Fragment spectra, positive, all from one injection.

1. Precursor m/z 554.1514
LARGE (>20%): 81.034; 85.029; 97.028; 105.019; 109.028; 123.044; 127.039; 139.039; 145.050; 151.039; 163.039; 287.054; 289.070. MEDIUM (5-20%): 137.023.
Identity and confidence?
C24H28NO14+; most likely C24H24O14 as [M+NH4]+. No structure assigned. Estimated probability 0.98. Elutes at 139 s.
Structure candidates for C24H24O14 [M+NH4]+, most likely first: O=C(O)CC(=O)OCC1OC(OC2=C(c3ccc(O)c(O)c3)Oc3cc(O)cc(O)c3C2)C(O)C(O)C1O (in silico), p=0.06 | O=C(O)CC(=O)OC1C(O)C(CO)OC(OC2=Cc3c(O)cc(O)cc3OC2c2ccc(O)c(O)c2)C1O, p=0.05 | none of these, p=0.89
Fragment ions: 289.070 = C15H13O6+ | 287.054 = C15H11O6+ | 163.039 = C9H7O3+ | 151.039 = C8H7O3+ | 145.050 = C6H9O4+ | 139.039 = C7H7O3+ | 137.023 = C7H5O3+ | 127.039 = C6H7O3+ | 123.044 = C7H7O2+ | 109.028 = C6H5O2+ | 97.028 = C5H5O2+ | 85.029 = C4H5O2+ | 81.034 = C5H5O+

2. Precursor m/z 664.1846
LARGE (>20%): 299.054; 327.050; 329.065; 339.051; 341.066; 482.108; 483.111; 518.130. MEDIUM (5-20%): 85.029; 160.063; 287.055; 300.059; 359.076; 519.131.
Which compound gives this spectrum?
C30H34NO16+; most likely C30H33NO16 as [M+H]+. No structure assigned. Estimated probability 0.96. Elutes at 165 s.
Fragment ions: 518.130 = C24H24NO12+ (C6H10O4 lost) | 482.108 = C24H20NO10+ (C6H14O6 lost) | 359.076 = C18H15O8+ | 341.066 = C18H13O7+ | 339.051 = C18H11O7+ | 329.065 = C17H13O7+ | 327.050 = C17H11O7+ | 299.054 = C16H11O6+ | 287.055 = C15H11O6+ | 85.029 = C4H5O2+

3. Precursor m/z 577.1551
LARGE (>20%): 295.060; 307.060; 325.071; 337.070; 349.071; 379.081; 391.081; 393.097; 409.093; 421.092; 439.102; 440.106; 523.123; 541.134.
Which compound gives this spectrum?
Level 3: related to the [M+H]+ ion of 5,7-dihydroxy-3-(4-hydroxyphenyl)-6,8-bis[3,4,5-trihydroxy-6-(hydroxymethyl)oxan-2-yl]chromen-4-one, O=c1c(-c2ccc(O)cc2)coc2c(C3OC(CO)C(O)C(O)C3O)c(O)c(C3OC(CO)C(O)C(O)C3O)c(O)c12, with -H2O (-18.0106 Da). That gives C27H29O14+. Probably water lost: an anhydro form, or an in-source dehydration ion of the same compound; the site is not known. The scaffold is a hypothesis. Elutes at 154 s.
Fragment ions: 541.134 = C27H25O12+ (2 H2O lost) | 523.123 = C27H23O11+ (3 H2O lost) | 439.102 = C23H19O9+ (C4H10O5 lost) | 409.093 = C22H17O8+ (C5H12O6 lost) | 379.081 = C21H15O7+ (C6H14O7 lost) | 349.071 = C20H13O6+ | 337.070 = C19H13O6+ | 325.071 = C18H13O6+ | 307.060 = C18H11O5+ | 295.060 = C17H11O5+

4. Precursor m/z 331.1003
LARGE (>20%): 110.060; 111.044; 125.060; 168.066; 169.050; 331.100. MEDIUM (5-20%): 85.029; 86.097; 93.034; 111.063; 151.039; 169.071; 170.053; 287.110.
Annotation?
C12H20NaO9+; most likely C12H20O9 as [M+Na]+. No structure assigned. Likely class: Organooxygen compounds. Another ion of the same compound would help confirm this. Estimated probability 0.91. Elutes at 64 s.
Fragment ions: 331.100 = C12H20NaO9+ (precursor) | 287.110 = C11H20NaO7+ (CO2 lost) | 169.050 = C8H9O4+ (C4H11NaO5 lost) | 151.039 = C8H7O3+ (C4H13NaO6 lost) | 125.060 = C7H9O2+ | 111.044 = C6H7O2+ | 93.034 = C6H5O+ | 85.029 = C4H5O2+

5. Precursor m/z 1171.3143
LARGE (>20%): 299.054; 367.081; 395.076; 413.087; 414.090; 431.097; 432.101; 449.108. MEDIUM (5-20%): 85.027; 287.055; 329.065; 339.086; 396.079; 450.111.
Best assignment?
Composition C54H59O29+; not identified further. Another ion of the same compound would help confirm this. Estimated probability 0.95. Elutes at 167 s.
Fragment ions: 449.108 = C21H21O11+ | 431.097 = C21H19O10+ | 413.087 = C21H17O9+ | 395.076 = C21H15O8+ | 367.081 = C20H15O7+ | 339.086 = C19H15O6+ | 329.065 = C17H13O7+ | 299.054 = C16H11O6+ | 287.055 = C15H11O6+

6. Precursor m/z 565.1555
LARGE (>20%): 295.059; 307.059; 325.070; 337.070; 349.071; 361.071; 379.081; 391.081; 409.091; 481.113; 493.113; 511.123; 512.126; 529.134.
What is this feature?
[M+H]+ of C26H28O14: Schaftoside, O=c1cc(-c2ccc(O)cc2)oc2c(C3OCC(O)C(O)C3O)c(O)c(C3OC(CO)C(O)C(O)C3O)c(O)c12, or an isomer much like it. Estimated probability 1.00. Elutes at 159 s.
Structure candidates for C26H28O14 [M+H]+, most likely first: Schaftoside, O=c1cc(-c2ccc(O)cc2)oc2c(C3OCC(O)C(O)C3O)c(O)c(C3OC(CO)C(O)C(O)C3O)c(O)c12, p=0.12 | Isoschaftoside, O=c1cc(-c2ccc(O)cc2)oc2c(C3OC(CO)C(O)C(O)C3O)c(O)c(C3OCC(O)C(O)C3O)c(O)c12, p=0.08 | O=c1c(C2OCC(O)C(O)C2O)c(-c2ccc(O)cc2)oc2cc(O)c(C3OC(CO)C(O)C(O)C3O)c(O)c12, p=0.04 | none of these, p=0.76
Fragment ions: 529.134 = C26H25O12+ (2 H2O lost) | 511.123 = C26H23O11+ (3 H2O lost) | 493.113 = C26H21O10+ (H8O4 lost) | 481.113 = C25H21O10+ (CH8O4 lost) | 337.070 = C19H13O6+ | 325.070 = C18H13O6+ | 307.059 = C18H11O5+ | 295.059 = C17H11O5+

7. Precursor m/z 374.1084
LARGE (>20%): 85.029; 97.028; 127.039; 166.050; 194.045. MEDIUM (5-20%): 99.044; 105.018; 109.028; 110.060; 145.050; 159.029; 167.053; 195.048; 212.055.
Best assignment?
Composition C15H20NO10+; not identified further. Likely class: Organooxygen compounds. Estimated probability 1.00. Elutes at 124 s.
Fragment ions: 212.055 = C9H10NO5+ (C6H10O5 lost) | 194.045 = C9H8NO4+ (C6H12O6 lost) | 166.050 = C8H8NO3+ | 159.029 = C6H7O5+ | 145.050 = C6H9O4+ | 127.039 = C6H7O3+ | 110.060 = C6H8NO+ | 109.028 = C6H5O2+ | 105.018 = C3H5O4+ | 99.044 = C5H7O2+ | 97.028 = C5H5O2+ | 85.029 = C4H5O2+

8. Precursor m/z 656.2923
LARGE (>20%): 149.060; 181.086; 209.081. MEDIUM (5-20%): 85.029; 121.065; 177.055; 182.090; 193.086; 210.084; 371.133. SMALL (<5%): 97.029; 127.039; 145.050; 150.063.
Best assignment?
C31H46NO14+; most likely C31H42O14 as [M+NH4]+. No structure assigned. Estimated probability 0.99. Elutes at 151 s.
Fragment ions: 371.133 = C17H23O9+ | 209.081 = C11H13O4+ | 193.086 = C11H13O3+ | 181.086 = C10H13O3+ | 177.055 = C10H9O3+ | 149.060 = C9H9O2+ | 127.039 = C6H7O3+ | 121.065 = C8H9O+ | 85.029 = C4H5O2+

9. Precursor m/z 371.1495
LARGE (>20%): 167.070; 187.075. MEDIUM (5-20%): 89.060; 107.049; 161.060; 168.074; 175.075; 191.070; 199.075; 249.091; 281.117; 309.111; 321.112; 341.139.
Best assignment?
Tentative composition C21H23O6+. Estimated probability 0.88. Elutes at 156 s.
Fragment ions: 341.139 = C20H21O5+ (CH2O lost) | 321.112 = C20H17O4+ (CH6O2 lost) | 309.111 = C19H17O4+ (C2H6O2 lost) | 281.117 = C18H17O3+ (C3H6O3 lost) | 249.091 = C17H13O2+ (C4H10O4 lost) | 199.075 = C13H11O2+ (C8H12O4 lost) | 191.070 = C11H11O3+ (C10H12O3 lost) | 187.075 = C12H11O2+ (C9H12O4 lost) | 175.075 = C11H11O2+ (C10H12O4 lost) | 167.070 = C9H11O3+ | 161.060 = C10H9O2+ | 107.049 = C7H7O+

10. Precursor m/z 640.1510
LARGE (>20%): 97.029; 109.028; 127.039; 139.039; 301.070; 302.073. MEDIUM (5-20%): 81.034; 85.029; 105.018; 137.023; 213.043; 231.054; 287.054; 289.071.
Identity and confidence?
Tentative composition C27H30NO17+. Estimated probability 0.77. Elutes at 151 s.
Fragment ions: 301.070 = C16H13O6+ | 289.071 = C15H13O6+ | 287.054 = C15H11O6+ | 231.054 = C12H9NO4+• | 213.043 = C12H7NO3+• | 139.039 = C7H7O3+ | 137.023 = C7H5O3+ | 127.039 = C6H7O3+ | 109.028 = C6H5O2+ | 105.018 = C3H5O4+ | 97.029 = C5H5O2+ | 85.029 = C4H5O2+ | 81.034 = C5H5O+

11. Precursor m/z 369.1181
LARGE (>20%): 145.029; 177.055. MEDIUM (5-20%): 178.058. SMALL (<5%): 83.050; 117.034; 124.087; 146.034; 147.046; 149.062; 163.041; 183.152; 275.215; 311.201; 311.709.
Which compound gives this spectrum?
[M+H]+ of C17H20O9: 3-O-Feruloylquinic acid, COc1cc(C=CC(=O)OC2CC(O)(C(=O)O)CC(O)C2O)ccc1O, or an isomer much like it. Likely class: Organooxygen compounds. Another ion of the same compound would help confirm this. Estimated probability 0.92. Elutes at 107 s.
Fragment ions: 177.055 = C10H9O3+ (C7H12O6 lost) | 145.029 = C9H5O2+ | 117.034 = C8H5O+

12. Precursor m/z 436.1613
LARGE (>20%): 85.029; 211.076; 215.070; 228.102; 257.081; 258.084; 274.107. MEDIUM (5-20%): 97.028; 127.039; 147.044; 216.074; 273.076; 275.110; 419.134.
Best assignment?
C21H26NO9+; most likely C21H25NO9 as [M+H]+. No structure assigned. Estimated probability 0.96. Elutes at 100 s.
Structure candidates for C21H25NO9 [M+H]+, most likely first: NC(Cc1ccc(Oc2ccc(OC3OC(CO)C(O)C(O)C3O)cc2)cc1)C(=O)O (in silico), p=0.15 | none of these, p=0.85
Fragment ions: 419.134 = C21H23O9+ (NH3 lost) | 274.107 = C15H16NO4+ (C6H10O5 lost) | 273.076 = C15H13O5+ (C6H13NO4 lost) | 257.081 = C15H13O4+ (C6H13NO5 lost) | 228.102 = C14H14NO2+ | 215.070 = C13H11O3+ | 211.076 = C14H11O2+ | 147.044 = C9H7O2+ | 127.039 = C6H7O3+ | 97.028 = C5H5O2+ | 85.029 = C4H5O2+

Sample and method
Source: Zea mays with Bacillus subtilis
MS platform: Q-Exactive
Preparation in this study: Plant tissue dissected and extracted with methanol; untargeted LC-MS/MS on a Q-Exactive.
Extract: methanol
Material: corn plant tissue
Treatment: Bacillus subtilis inoculation
Project: Corn-Bacillus Interaction V
Repository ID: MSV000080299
